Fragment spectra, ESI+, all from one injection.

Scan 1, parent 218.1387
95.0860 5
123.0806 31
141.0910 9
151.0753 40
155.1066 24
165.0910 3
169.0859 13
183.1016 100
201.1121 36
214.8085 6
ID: The ion is C10H20NO4+. RT = 5.3 min.
Annotated peaks: m/z 201.1121 C10H17O4+ (loss of NH3); m/z 183.1016 C10H15O3+ (loss of H2O + NH3); m/z 169.0859 C9H13O3+ (loss of CH7NO); m/z 155.1066 C9H15O2+ (loss of CH5NO2); m/z 151.0753 C9H11O2+ (loss of CH9NO2); m/z 141.0910 C8H13O2+ (loss of C2H7NO2); m/z 123.0806 C8H11O+ (loss of C2H9NO3); m/z 95.0860 C7H11+

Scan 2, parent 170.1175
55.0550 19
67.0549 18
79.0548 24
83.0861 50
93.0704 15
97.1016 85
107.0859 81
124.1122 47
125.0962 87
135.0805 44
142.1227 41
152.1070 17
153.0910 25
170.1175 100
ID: The ion is C9H16NO2+. Possibly formed in the source. RT = 5.2 min.
Annotated peaks: m/z 170.1175 C9H16NO2+ precursor; m/z 153.0910 C9H13O2+ (loss of NH3); m/z 152.1070 C9H14NO+ (loss of H2O); m/z 142.1227 C8H16NO+ (loss of CO); m/z 135.0805 C9H11O+ (loss of H2O + NH3); m/z 125.0962 C8H13O+ (loss of CH3NO); m/z 124.1122 C8H14N+ (loss of CH2O2); m/z 107.0859 C8H11+ (loss of CH5NO2); m/z 97.1016 C7H13+ (loss of C2H3NO2); m/z 93.0704 C7H9+ (loss of C2H7NO2); m/z 83.0861 C6H11+ (loss of C3H5NO2); m/z 79.0548 C6H7+ (loss of C3H9NO2); m/z 67.0549 C5H7+; m/z 55.0550 C4H7+

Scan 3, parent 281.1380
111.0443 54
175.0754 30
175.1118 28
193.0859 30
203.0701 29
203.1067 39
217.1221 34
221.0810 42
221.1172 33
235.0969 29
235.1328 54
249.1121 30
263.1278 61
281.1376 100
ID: Ion C15H21O5+, likely [M+H]+ of C15H20O5; structure open. RT = 5.2 min.
Annotated peaks: m/z 281.1376 C15H21O5+ precursor; m/z 263.1278 C15H19O4+ (loss of H2O); m/z 249.1121 C14H17O4+ (loss of CH4O); m/z 235.1328 C14H19O3+ (loss of CH2O2); m/z 235.0969 C13H15O4+ (loss of C2H6O); m/z 221.1172 C13H17O3+ (loss of C2H4O2); m/z 221.0810 C12H13O4+ (loss of C3H8O); m/z 217.1221 C14H17O2+ (loss of CH2O2 + H2O); m/z 203.1067 C13H15O2+ (loss of C2H6O3); m/z 203.0701 C12H11O3+ (loss of C3H10O2); m/z 193.0859 C11H13O3+ (loss of C4H8O2); m/z 175.1118 C12H15O+; m/z 175.0754 C11H11O2+; m/z 111.0443 C6H7O2+

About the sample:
Source given for the study: Synechococcus and Environmental
MS platform: Q-Exactive HF
Preparation in this study: DOM extracted on PPL solid phase; LC-MS/MS on Q-Exactive HF in positive mode, data-dependent MS2.
Run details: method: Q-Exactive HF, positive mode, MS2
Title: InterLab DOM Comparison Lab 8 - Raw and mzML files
